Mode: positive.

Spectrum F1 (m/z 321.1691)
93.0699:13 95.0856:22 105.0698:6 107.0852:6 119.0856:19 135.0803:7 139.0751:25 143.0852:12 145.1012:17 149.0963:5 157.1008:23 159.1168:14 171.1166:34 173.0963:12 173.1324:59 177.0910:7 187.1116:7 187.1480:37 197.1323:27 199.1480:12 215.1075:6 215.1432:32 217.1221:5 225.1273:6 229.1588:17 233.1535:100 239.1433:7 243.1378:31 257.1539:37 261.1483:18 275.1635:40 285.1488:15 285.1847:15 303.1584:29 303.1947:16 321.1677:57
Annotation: Composition C18H25O5+; not identified further. Confidence 1.00. It comes off at 3.4 min.
Fragment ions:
93.0699: C7H9+
95.0856: C7H11+
105.0698: C8H9+
107.0852: C8H11+
119.0856: C9H11+
135.0803: C9H11O+
139.0751: C8H11O2+
143.0852: C11H11+
145.1012: C11H13+
149.0963: C10H13O+
157.1008: C12H13+
159.1168: C12H15+
171.1166: C13H15+
173.0963: C12H13O+
173.1324: C13H17+
177.0910: C11H13O2+
187.1116: C13H15O+
187.1480: C14H19+
197.1323: C15H17+
199.1480: C15H19+
215.1075: C14H15O2+
215.1432: C15H19O+
217.1221: C14H17O2+
225.1273: C16H17O+ (loss of C2H8O4)
229.1588: C16H21O+ (loss of C2H4O4)
233.1535: C15H21O2+ (loss of C3H4O3)
239.1433: C17H19O+ (loss of CH6O4)
243.1378: C16H19O2+ (loss of C2H6O3)
257.1539: C17H21O2+ (loss of CH2O2 + H2O)
261.1483: C16H21O3+ (loss of C2H4O2)
275.1635: C17H23O3+ (loss of CH2O2)
285.1488: C18H21O3+ (loss of 2 H2O)
303.1584: C18H23O4+ (loss of H2O)
321.1677: precursor

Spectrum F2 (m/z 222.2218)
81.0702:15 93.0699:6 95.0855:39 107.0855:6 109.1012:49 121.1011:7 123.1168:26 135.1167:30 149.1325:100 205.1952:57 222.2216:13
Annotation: Composition C15H28N+; not identified further. Confidence 1.00. It comes off at 3.6 min.
Fragment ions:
81.0702: C6H9+
93.0699: C7H9+
95.0855: C7H11+
107.0855: C8H11+
109.1012: C8H13+
121.1011: C9H13+
123.1168: C9H15+ (loss of C6H13N)
135.1167: C10H15+ (loss of C5H13N)
149.1325: C11H17+ (loss of C4H11N)
205.1952: C15H25+ (loss of NH3)
222.2216: precursor

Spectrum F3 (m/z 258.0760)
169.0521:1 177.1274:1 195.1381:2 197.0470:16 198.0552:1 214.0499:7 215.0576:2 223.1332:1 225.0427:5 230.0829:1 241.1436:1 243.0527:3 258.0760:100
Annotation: C14H12NO4+; most likely C14H11NO4 as [M+H]+. No structure assigned. Confidence 0.98. It comes off at 3.5 min.
Fragment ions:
197.0470: C12H7NO2+•
198.0552: C12H8NO2+ (loss of C2H4O2)
214.0499: C12H8NO3+ (loss of C2H4O)
215.0576: C12H9NO3+•
225.0427: C13H7NO3+•
243.0527: C13H9NO4+•
258.0760: precursor
Candidates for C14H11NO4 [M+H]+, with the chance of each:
COc1ccc2c(c1OC)C(=O)c1c[nH]cc1C2=O (in silico): 14%
COc1ccc2c(c1OC)C(=CC#N)C=C(O)C2=O: 12%
not listed: 74%

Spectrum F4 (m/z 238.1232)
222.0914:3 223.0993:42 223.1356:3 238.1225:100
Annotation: Composition C16H16NO+; not identified further. Confidence 0.99. It comes off at 3.6 min.
Fragment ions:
222.0914: C15H12NO+ (loss of CH4)
223.0993: C15H13NO+•
238.1225: precursor

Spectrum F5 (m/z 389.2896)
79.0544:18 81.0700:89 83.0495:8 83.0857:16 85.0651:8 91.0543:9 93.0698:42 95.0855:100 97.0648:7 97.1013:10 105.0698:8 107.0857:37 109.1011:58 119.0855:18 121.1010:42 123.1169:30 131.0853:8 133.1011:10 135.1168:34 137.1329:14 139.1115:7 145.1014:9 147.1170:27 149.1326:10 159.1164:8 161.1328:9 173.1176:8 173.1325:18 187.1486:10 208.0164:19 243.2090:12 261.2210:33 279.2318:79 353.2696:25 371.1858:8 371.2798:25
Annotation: C21H41O6+; most likely C21H40O6 as [M+H]+. No structure assigned. Likely class: Fatty Acyls. Confidence 0.96. It comes off at 3.5 min.
Fragment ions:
79.0544: C6H7+
81.0700: C6H9+
83.0495: C5H7O+
83.0857: C6H11+
85.0651: C5H9O+
91.0543: C7H7+
93.0698: C7H9+
95.0855: C7H11+
97.0648: C6H9O+
97.1013: C7H13+
105.0698: C8H9+
107.0857: C8H11+
109.1011: C8H13+
119.0855: C9H11+
121.1010: C9H13+
123.1169: C9H15+
131.0853: C10H11+
133.1011: C10H13+
135.1168: C10H15+
137.1329: C10H17+
139.1115: C9H15O+
145.1014: C11H13+
147.1170: C11H15+
149.1326: C11H17+
159.1164: C12H15+
161.1328: C12H17+
173.1176: C9H17O3+
173.1325: C13H17+
187.1486: C14H19+
261.2210: C18H29O+
279.2318: C18H31O2+
353.2696: C21H37O4+ (loss of 2 H2O)
371.2798: C21H39O5+ (loss of H2O)

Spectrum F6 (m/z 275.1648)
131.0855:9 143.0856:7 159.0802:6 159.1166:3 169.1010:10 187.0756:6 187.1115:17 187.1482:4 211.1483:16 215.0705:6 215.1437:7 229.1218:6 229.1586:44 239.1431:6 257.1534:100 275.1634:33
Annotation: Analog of Terrecyclic Acid (C=C1C(=O)CC2C3CCC(C(=O)O)C12CC3(C)C); mass difference +26.0157, +C2H2. Formula C17H22O3, [M+H]+. Treat the relationship as a lead only. Co-elutes with F1, which gives this ion as a fragment: possibly formed in the source. It comes off at 3.4 min.
Fragment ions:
131.0855: C10H11+
143.0856: C11H11+
159.0802: C11H11O+
159.1166: C12H15+
169.1010: C13H13+
187.1115: C13H15O+ (loss of C4H8O2)
187.1482: C14H19+ (loss of C3H4O3)
211.1483: C16H19+ (loss of CH2O2 + H2O)
215.1437: C15H19O+ (loss of C2H4O2)
229.1586: C16H21O+ (loss of CH2O2)
239.1431: C17H19O+ (loss of 2 H2O)
257.1534: C17H21O2+ (loss of H2O)
275.1634: precursor

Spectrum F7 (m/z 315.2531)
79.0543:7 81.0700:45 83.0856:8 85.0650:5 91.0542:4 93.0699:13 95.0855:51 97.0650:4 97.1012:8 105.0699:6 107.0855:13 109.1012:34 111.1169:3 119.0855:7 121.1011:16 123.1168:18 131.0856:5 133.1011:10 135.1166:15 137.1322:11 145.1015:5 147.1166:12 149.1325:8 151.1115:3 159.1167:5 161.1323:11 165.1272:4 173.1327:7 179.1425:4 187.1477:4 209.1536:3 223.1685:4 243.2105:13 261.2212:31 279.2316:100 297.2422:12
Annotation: C18H35O4+; most likely C18H34O4 as [M+H]+. No structure assigned. Confidence 0.82. It comes off at 3.7 min.
Fragment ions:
79.0543: C6H7+
81.0700: C6H9+
83.0856: C6H11+
85.0650: C5H9O+
93.0699: C7H9+
95.0855: C7H11+
97.1012: C7H13+
105.0699: C8H9+
107.0855: C8H11+
109.1012: C8H13+
119.0855: C9H11+
121.1011: C9H13+
123.1168: C9H15+
131.0856: C10H11+
133.1011: C10H13+
135.1166: C10H15+
137.1322: C10H17+
145.1015: C11H13+
147.1166: C11H15+
149.1325: C11H17+
159.1167: C12H15+
161.1323: C12H17+
173.1327: C13H17+
243.2105: C18H27+ (loss of H8O4)
261.2212: C18H29O+ (loss of 3 H2O)
279.2316: C18H31O2+ (loss of 2 H2O)
297.2422: C18H33O3+ (loss of H2O)
Candidates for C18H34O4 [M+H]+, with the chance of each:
18-hydroxy-(9,10)-epoxy-octadecanoate, O=C(O)CCCCCCCC1OC1CCCCCCCCO: 10%
not listed: 90%

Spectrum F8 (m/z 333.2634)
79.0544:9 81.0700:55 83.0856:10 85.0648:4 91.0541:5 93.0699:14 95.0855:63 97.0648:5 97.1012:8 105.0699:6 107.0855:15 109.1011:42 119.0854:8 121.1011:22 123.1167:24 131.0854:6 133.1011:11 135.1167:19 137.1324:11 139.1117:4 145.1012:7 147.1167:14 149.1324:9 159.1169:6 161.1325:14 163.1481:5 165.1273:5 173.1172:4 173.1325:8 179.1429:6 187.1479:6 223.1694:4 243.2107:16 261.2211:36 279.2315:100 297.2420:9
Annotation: C18H37O5+; most likely C18H36O5 as [M+H]+. No structure assigned. Likely class: Fatty Acyls. Confidence 1.00. It comes off at 3.7 min.
Fragment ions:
79.0544: C6H7+
81.0700: C6H9+
83.0856: C6H11+
85.0648: C5H9O+
91.0541: C7H7+
93.0699: C7H9+
95.0855: C7H11+
97.0648: C6H9O+
97.1012: C7H13+
105.0699: C8H9+
107.0855: C8H11+
109.1011: C8H13+
119.0854: C9H11+
121.1011: C9H13+
123.1167: C9H15+
131.0854: C10H11+
133.1011: C10H13+
135.1167: C10H15+
137.1324: C10H17+
139.1117: C9H15O+
145.1012: C11H13+
147.1167: C11H15+
149.1324: C11H17+
159.1169: C12H15+
161.1325: C12H17+
163.1481: C12H19+
165.1273: C11H17O+
173.1325: C13H17+
179.1429: C12H19O+
243.2107: C18H27+ (loss of H10O5)
261.2211: C18H29O+ (loss of H8O4)
279.2315: C18H31O2+ (loss of 3 H2O)
297.2420: C18H33O3+ (loss of 2 H2O)

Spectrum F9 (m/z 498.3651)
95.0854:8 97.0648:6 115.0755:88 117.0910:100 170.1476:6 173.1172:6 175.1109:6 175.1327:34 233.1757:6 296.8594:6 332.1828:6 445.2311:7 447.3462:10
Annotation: C24H52NO9+; most likely C24H48O9 as [M+NH4]+. No structure assigned. Confidence 0.90. It comes off at 4.0 min.
Fragment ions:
95.0854: C7H11+
97.0648: C6H9O+
115.0755: C6H11O2+
117.0910: C6H13O2+
173.1172: C9H17O3+
175.1109: C12H15O+
175.1327: C9H19O3+
233.1757: C12H25O4+

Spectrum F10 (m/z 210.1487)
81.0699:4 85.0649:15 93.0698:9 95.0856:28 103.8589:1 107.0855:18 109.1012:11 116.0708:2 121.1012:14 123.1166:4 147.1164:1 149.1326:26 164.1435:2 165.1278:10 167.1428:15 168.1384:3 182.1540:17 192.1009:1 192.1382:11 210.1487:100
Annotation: Composition C12H20NO2+; not identified further. Confidence 0.99. It comes off at 3.6 min.
Fragment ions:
81.0699: C6H9+
85.0649: C5H9O+
93.0698: C7H9+
95.0856: C7H11+
107.0855: C8H11+
109.1012: C8H13+
116.0708: C5H10NO2+ (loss of C7H10)
121.1012: C9H13+ (loss of C3H7NO2)
123.1166: C9H15+ (loss of C3H5NO2)
149.1326: C11H17+ (loss of CH3NO2)
164.1435: C11H18N+ (loss of CH2O2)
165.1278: C11H17O+ (loss of CH3NO)
167.1428: C11H19O+ (loss of HNCO)
168.1384: C10H18NO+ (loss of C2H2O)
182.1540: C11H20NO+ (loss of CO)
192.1382: C12H18NO+ (loss of H2O)
210.1487: precursor

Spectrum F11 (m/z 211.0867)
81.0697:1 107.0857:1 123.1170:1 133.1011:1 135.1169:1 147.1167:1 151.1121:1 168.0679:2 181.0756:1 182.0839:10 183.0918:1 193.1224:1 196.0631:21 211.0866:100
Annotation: C13H11N2O+; most likely C13H10N2O as [M+H]+. No structure assigned. Likely class: Diazanaphthalenes. Confidence 0.98. It comes off at 3.5 min.
Fragment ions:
168.0679: C11H8N2+•
182.0839: C12H10N2+•
183.0918: C12H11N2+ (loss of CO)
196.0631: C12H8N2O+•
211.0866: precursor
Candidates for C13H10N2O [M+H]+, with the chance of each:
1-Methoxyphenazine, COc1cccc2nc3ccccc3nc12: 46%
Pyocyanin, C[n+]1c2ccccc2nc2c([O-])cccc21: 8%
not listed: 46%

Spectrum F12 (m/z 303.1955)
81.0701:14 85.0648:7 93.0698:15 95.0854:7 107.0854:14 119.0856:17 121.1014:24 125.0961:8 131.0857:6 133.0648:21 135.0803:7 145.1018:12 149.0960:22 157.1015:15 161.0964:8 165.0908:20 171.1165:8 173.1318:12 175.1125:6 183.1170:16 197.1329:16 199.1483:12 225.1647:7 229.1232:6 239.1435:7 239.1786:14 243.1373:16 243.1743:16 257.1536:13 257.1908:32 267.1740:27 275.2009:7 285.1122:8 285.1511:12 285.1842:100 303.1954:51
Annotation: Composition C19H27O3+; not identified further. Confidence 1.00. It comes off at 3.8 min.
Fragment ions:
81.0701: C6H9+
85.0648: C5H9O+
93.0698: C7H9+
95.0854: C7H11+
107.0854: C8H11+
119.0856: C9H11+
121.1014: C9H13+
125.0961: C8H13O+
131.0857: C10H11+
133.0648: C9H9O+
135.0803: C9H11O+
145.1018: C11H13+
149.0960: C10H13O+
157.1015: C12H13+
161.0964: C11H13O+
165.0908: C10H13O2+
171.1165: C13H15+
173.1318: C13H17+
175.1125: C12H15O+
183.1170: C14H15+
197.1329: C15H17+
199.1483: C15H19+
225.1647: C17H21+ (loss of C2H6O3)
229.1232: C15H17O2+ (loss of C4H10O)
239.1435: C17H19O+ (loss of C2H8O2)
239.1786: C18H23+ (loss of CH2O2 + H2O)
243.1373: C16H19O2+ (loss of C3H8O)
243.1743: C17H23O+ (loss of C2H4O2)
257.1536: C17H21O2+ (loss of C2H6O)
257.1908: C18H25O+ (loss of CH2O2)
267.1740: C19H23O+ (loss of 2 H2O)
275.2009: C18H27O2+ (loss of CO)
285.1842: C19H25O2+ (loss of H2O)
303.1954: precursor

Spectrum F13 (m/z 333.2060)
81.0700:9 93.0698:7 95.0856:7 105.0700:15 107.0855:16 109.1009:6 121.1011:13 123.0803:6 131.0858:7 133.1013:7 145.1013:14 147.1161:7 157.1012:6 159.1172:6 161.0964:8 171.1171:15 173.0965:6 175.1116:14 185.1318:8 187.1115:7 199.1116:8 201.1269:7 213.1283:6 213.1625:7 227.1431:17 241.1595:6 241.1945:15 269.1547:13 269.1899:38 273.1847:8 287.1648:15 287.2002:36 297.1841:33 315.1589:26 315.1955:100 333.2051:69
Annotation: C20H29O4+; most likely C20H28O4 as [M+H]+. No structure assigned. Confidence 0.82. It comes off at 3.7 min.
Fragment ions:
81.0700: C6H9+
93.0698: C7H9+
95.0856: C7H11+
105.0700: C8H9+
107.0855: C8H11+
109.1009: C8H13+
121.1011: C9H13+
123.0803: C8H11O+
131.0858: C10H11+
133.1013: C10H13+
145.1013: C11H13+
147.1161: C11H15+
157.1012: C12H13+
159.1172: C12H15+
161.0964: C11H13O+
171.1171: C13H15+
173.0965: C12H13O+
175.1116: C12H15O+
185.1318: C14H17+
187.1115: C13H15O+
199.1116: C14H15O+
201.1269: C14H17O+
213.1283: C15H17O+
227.1431: C16H19O+
241.1595: C17H21O+ (loss of C3H8O3)
241.1945: C18H25+ (loss of C2H4O4)
269.1547: C18H21O2+ (loss of C2H8O2)
269.1899: C19H25O+ (loss of CH2O2 + H2O)
273.1847: C18H25O2+ (loss of C2H4O2)
287.1648: C18H23O3+ (loss of C2H6O)
287.2002: C19H27O2+ (loss of CH2O2)
297.1841: C20H25O2+ (loss of 2 H2O)
315.1955: C20H27O3+ (loss of H2O)
333.2051: precursor

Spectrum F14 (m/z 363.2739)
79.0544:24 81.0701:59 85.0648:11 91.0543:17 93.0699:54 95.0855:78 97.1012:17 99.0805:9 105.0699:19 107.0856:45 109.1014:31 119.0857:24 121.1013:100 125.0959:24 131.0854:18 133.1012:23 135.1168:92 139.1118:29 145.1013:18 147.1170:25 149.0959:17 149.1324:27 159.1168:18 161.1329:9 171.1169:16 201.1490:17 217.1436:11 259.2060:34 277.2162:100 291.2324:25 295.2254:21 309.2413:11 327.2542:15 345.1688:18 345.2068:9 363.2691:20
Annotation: C19H39O6+; most likely C19H38O6 as [M+H]+. No structure assigned. Likely class: Fatty Acyls. Confidence 0.94. It comes off at 3.5 min.
Fragment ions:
79.0544: C6H7+
81.0701: C6H9+
85.0648: C5H9O+
91.0543: C7H7+
93.0699: C7H9+
95.0855: C7H11+
97.1012: C7H13+
99.0805: C6H11O+
105.0699: C8H9+
107.0856: C8H11+
109.1014: C8H13+
119.0857: C9H11+
121.1013: C9H13+
125.0959: C8H13O+
131.0854: C10H11+
133.1012: C10H13+
135.1168: C10H15+
139.1118: C9H15O+
145.1013: C11H13+
147.1170: C11H15+
149.0959: C10H13O+
149.1324: C11H17+
159.1168: C12H15+
161.1329: C12H17+
171.1169: C13H15+
201.1490: C11H21O3+
217.1436: C11H21O4+
259.2060: C18H27O+
277.2162: C18H29O2+ (loss of CH10O4)
291.2324: C19H31O2+ (loss of H8O4)
295.2254: C18H31O3+ (loss of CH8O3)
309.2413: C19H33O3+ (loss of 3 H2O)
327.2542: C19H35O4+ (loss of 2 H2O)

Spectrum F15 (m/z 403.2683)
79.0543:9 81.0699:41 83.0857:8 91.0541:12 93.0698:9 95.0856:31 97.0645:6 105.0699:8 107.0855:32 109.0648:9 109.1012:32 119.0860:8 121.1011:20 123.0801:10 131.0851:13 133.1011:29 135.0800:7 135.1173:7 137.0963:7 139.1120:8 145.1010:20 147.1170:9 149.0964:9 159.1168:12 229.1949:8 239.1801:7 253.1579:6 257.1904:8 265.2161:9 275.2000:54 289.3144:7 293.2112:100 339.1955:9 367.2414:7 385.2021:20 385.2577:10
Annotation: Composition C21H39O7+; not identified further. This ion alone may not settle the call. Confidence 0.92. It comes off at 3.5 min.
Fragment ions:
79.0543: C6H7+
81.0699: C6H9+
83.0857: C6H11+
91.0541: C7H7+
93.0698: C7H9+
95.0856: C7H11+
97.0645: C6H9O+
105.0699: C8H9+
107.0855: C8H11+
109.0648: C7H9O+
109.1012: C8H13+
119.0860: C9H11+
121.1011: C9H13+
123.0801: C8H11O+
131.0851: C10H11+
133.1011: C10H13+
135.0800: C9H11O+
135.1173: C10H15+
137.0963: C9H13O+
139.1120: C9H15O+
145.1010: C11H13+
147.1170: C11H15+
149.0964: C10H13O+
159.1168: C12H15+
239.1801: C18H23+
257.1904: C18H25O+
265.2161: C17H29O2+
275.2000: C18H27O2+
293.2112: C18H29O3+
385.2577: C21H37O6+ (loss of H2O)

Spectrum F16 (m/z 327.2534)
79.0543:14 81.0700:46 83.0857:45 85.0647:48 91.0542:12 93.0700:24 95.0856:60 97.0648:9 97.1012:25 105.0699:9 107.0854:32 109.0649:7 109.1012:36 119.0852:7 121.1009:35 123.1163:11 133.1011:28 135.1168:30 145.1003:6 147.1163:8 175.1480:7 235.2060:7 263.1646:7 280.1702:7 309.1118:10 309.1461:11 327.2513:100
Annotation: Composition C19H35O4+; not identified further. Likely class: Fatty Acyls. Confidence 1.00. It comes off at 3.6 min.
Fragment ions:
79.0543: C6H7+
81.0700: C6H9+
83.0857: C6H11+
85.0647: C5H9O+
91.0542: C7H7+
93.0700: C7H9+
95.0856: C7H11+
97.0648: C6H9O+
97.1012: C7H13+
105.0699: C8H9+
107.0854: C8H11+
109.0649: C7H9O+
109.1012: C8H13+
119.0852: C9H11+
121.1009: C9H13+
123.1163: C9H15+
133.1011: C10H13+
135.1168: C10H15+
145.1003: C11H13+
147.1163: C11H15+
175.1480: C13H19+
235.2060: C16H27O+ (loss of C3H8O3)
327.2513: precursor

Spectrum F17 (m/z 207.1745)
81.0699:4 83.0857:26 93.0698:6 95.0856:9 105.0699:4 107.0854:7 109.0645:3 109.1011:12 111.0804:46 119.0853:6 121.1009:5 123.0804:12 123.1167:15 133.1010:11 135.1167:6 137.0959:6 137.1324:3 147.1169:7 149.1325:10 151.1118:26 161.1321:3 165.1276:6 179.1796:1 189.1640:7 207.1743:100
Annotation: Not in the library, but it fragments like Nootkatone (C=C(C)C1CCC2=CC(=O)CC(C)C2(C)C1) offset by -12.0000 = -C. That gives C14H22O ([M+H]+). Treat the relationship as a lead only. It comes off at 3.6 min.
Fragment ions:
81.0699: C6H9+
83.0857: C6H11+
93.0698: C7H9+
95.0856: C7H11+
105.0699: C8H9+
107.0854: C8H11+
109.0645: C7H9O+ (loss of C7H14)
109.1011: C8H13+ (loss of C6H10O)
111.0804: C7H11O+ (loss of C7H12)
119.0853: C9H11+ (loss of C5H12O)
121.1009: C9H13+ (loss of C5H10O)
123.0804: C8H11O+ (loss of C6H12)
123.1167: C9H15+ (loss of C5H8O)
133.1010: C10H13+ (loss of C4H10O)
135.1167: C10H15+ (loss of C4H8O)
137.0959: C9H13O+ (loss of C5H10)
137.1324: C10H17+ (loss of C4H6O)
147.1169: C11H15+ (loss of C3H8O)
149.1325: C11H17+ (loss of C3H6O)
151.1118: C10H15O+ (loss of C4H8)
161.1321: C12H17+ (loss of C2H6O)
165.1276: C11H17O+ (loss of C3H6)
179.1796: C13H23+ (loss of CO)
189.1640: C14H21+ (loss of H2O)
207.1743: precursor

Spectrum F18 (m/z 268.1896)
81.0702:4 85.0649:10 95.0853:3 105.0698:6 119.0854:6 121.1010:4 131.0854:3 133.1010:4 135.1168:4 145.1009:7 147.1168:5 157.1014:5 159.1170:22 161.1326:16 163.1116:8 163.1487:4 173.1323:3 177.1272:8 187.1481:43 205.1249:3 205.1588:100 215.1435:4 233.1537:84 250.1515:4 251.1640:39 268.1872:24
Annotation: Level 3: related to the [M+NH4]+ ion of Ambrosic acid, C=C(C(=O)O)C1CC2(C)C(=O)CCC23OC1CC3C, with +H2 -O (-13.9793 Da). So [M+NH4]+ of C15H22O3. The formula is firmer than the structure. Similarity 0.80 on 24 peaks. It comes off at 3.8 min.
Fragment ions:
81.0702: C6H9+
85.0649: C5H9O+
95.0853: C7H11+
105.0698: C8H9+
119.0854: C9H11+
131.0854: C10H11+
133.1010: C10H13+
135.1168: C10H15+
145.1009: C11H13+
147.1168: C11H15+
157.1014: C12H13+
159.1170: C12H15+
161.1326: C12H17+
163.1116: C11H15O+
163.1487: C12H19+
173.1323: C13H17+ (loss of C2H9NO3)
177.1272: C12H17O+ (loss of C3H9NO2)
187.1481: C14H19+ (loss of CH7NO3)
205.1588: C14H21O+ (loss of CH5NO2)
215.1435: C15H19O+ (loss of 2 H2O + NH3)
233.1537: C15H21O2+ (loss of H2O + NH3)
251.1640: C15H23O3+ (loss of NH3)

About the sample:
Organisms in the study include: Pseudomonas, Bacillus, Melon
MS platform: Q Exactive
Run details: treatment: uninoculated control; material: soil
Data set: bacterized plants
Accession: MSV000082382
